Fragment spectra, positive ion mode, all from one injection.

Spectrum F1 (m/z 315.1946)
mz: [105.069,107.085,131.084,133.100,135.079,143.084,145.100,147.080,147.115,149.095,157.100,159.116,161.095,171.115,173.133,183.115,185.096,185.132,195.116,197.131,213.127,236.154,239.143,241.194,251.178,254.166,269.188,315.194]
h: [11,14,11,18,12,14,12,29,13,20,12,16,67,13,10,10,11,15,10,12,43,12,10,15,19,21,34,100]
label: ["C8H9+","C8H11+","C10H11+ (C10H16O3 lost)",null,"C9H11O+ (C11H16O2 lost)","C11H11+ (C9H16O3 lost)",null,"C10H11O+ (C10H16O2 lost)","C11H15+ (C9H12O3 lost)","C10H13O+ (C10H14O2 lost)","C12H13+ (C8H14O3 lost)","C12H15+ (C8H12O3 lost)","C11H13O+ (C9H14O2 lost)","C13H15+ (C7H12O3 lost)",null,"C14H15+ (C6H12O3 lost)",null,"C14H17+ (C6H10O3 lost)","C15H15+ (C5H12O3 lost)","C15H17+ (C5H10O3 lost)","C15H17O+ (C5H10O2 lost)","C18H20+•",null,"C18H25+ (C2H2O3 lost)","C19H23+ (CH2O2 + H2O lost)","C18H22O+•","C19H25O+ (CH2O2 lost)","C20H27O3+ (precursor)"]
Interpretation: The ion is C20H27O3+. Estimated probability 1.00. RT 300 s.

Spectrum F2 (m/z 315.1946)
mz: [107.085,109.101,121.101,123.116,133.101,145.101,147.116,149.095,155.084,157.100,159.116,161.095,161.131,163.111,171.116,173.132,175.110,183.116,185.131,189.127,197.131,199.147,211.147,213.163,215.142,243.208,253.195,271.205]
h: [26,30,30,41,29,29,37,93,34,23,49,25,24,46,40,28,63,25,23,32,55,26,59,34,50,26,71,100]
label: ["C8H11+","C8H13+",null,"C9H15+ (C11H12O3 lost)",null,null,"C11H15+ (C9H12O3 lost)","C10H13O+ (C10H14O2 lost)","C12H11+ (C8H16O3 lost)","C12H13+ (C8H14O3 lost)","C12H15+ (C8H12O3 lost)","C11H13O+ (C9H14O2 lost)","C12H17+ (C8H10O3 lost)","C11H15O+ (C9H12O2 lost)","C13H15+ (C7H12O3 lost)","C13H17+ (C7H10O3 lost)","C12H15O+ (C8H12O2 lost)","C14H15+ (C6H12O3 lost)","C14H17+ (C6H10O3 lost)","C13H17O+ (C7H10O2 lost)","C15H17+ (C5H10O3 lost)","C15H19+ (C5H8O3 lost)","C16H19+ (C4H8O3 lost)","C16H21+ (C4H6O3 lost)","C15H19O+ (C5H8O2 lost)","C18H27+ (C2O3 lost)","C19H25+ (CH2O3 lost)","C19H27O+ (CO2 lost)"]
Interpretation: The ion is C20H27O3+. Estimated probability 0.99. RT 305 s.

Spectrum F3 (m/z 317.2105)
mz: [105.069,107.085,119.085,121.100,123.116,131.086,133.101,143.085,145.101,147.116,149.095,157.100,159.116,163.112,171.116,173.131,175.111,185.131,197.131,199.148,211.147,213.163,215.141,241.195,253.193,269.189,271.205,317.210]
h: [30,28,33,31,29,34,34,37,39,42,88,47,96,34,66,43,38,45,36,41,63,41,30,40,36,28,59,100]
label: ["C8H9+","C8H11+","C9H11+ (C11H18O3 lost)",null,"C9H15+ (C11H14O3 lost)","C10H11+ (C10H18O3 lost)",null,"C11H11+ (C9H18O3 lost)",null,"C11H15+ (C9H14O3 lost)","C10H13O+ (C10H16O2 lost)","C12H13+ (C8H16O3 lost)","C12H15+ (C8H14O3 lost)","C11H15O+ (C9H14O2 lost)","C13H15+ (C7H14O3 lost)","C13H17+ (C7H12O3 lost)","C12H15O+ (C8H14O2 lost)","C14H17+ (C6H12O3 lost)","C15H17+ (C5H12O3 lost)",null,"C16H19+ (C4H10O3 lost)","C16H21+ (C4H8O3 lost)",null,null,"C19H25+ (CH2O2 + H2O lost)","C19H25O+ (CH4O2 lost)","C19H27O+ (CH2O2 lost)","C20H29O3+ (precursor)"]
Interpretation: The ion is C20H29O3+. Estimated probability 1.00. RT 306 s.

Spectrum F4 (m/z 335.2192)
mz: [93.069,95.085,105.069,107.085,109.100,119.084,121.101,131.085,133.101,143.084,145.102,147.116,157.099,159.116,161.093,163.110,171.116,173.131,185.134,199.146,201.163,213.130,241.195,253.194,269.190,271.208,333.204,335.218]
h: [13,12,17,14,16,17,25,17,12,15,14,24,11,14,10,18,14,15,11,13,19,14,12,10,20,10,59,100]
label: ["C7H9+","C7H11+","C8H9+","C8H11+","C8H13+","C9H11+",null,"C10H11+",null,"C11H11+ (C9H20O4 lost)",null,"C11H15+ (C9H16O4 lost)","C12H13+ (C8H18O4 lost)","C12H15+ (C8H16O4 lost)",null,"C11H15O+ (C9H16O3 lost)","C13H15+ (C7H16O4 lost)","C13H17+ (C7H14O4 lost)",null,"C15H19+ (C5H12O4 lost)","C15H21+ (C5H10O4 lost)",null,"C18H25+ (C2H6O4 lost)","C19H25+ (CH6O4 lost)",null,null,null,"C20H31O4+ (precursor)"]
Interpretation: Best formula C20H30O4 as [M+H]+; not identified further. RT 317 s.

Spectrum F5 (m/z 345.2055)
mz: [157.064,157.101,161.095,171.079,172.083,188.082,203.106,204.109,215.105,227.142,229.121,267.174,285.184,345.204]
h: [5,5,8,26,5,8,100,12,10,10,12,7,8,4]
label: ["C11H9O+ (C10H20O3 lost)","C12H13+ (C9H16O4 lost)","C11H13O+ (C10H16O3 lost)","C12H11O+ (C9H18O3 lost)",null,null,"C13H15O2+ (C8H14O2 lost)",null,"C14H15O2+ (C7H14O2 lost)","C16H19O+ (C5H10O3 lost)","C15H17O2+ (C6H12O2 lost)",null,"C19H25O2+ (C2H4O2 lost)","C21H29O4+ (precursor)"]
Interpretation: Likely formula C21H28O4 ([M+H]+, ion C21H29O4+). Estimated probability 0.95. RT 321 s.
Chance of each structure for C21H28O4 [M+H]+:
Methyl 15-hydroxy-7-oxodehydroabietate, COC(=O)C1(C)CCCC2(C)c3ccc(C(C)(C)O)cc3C(=O)CC12, p=0.38
COC(=O)C1(C)CCCC2(C)c3cc(OC)c(C(C)=O)cc3CCC12, p=0.27
COC(=O)C1(C)CCCC2(C)c3cc(O)c(C(C)C)cc3C(=O)CC12, p=0.05
none of these, p=0.30

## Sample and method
Species: Mus musculus
Acquired on: maXis
Preparation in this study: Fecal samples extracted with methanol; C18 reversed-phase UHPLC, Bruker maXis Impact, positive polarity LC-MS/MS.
Extract: methanol
Material: feces
Method: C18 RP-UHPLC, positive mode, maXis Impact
Project: SEED Mouse Fecal
MassIVE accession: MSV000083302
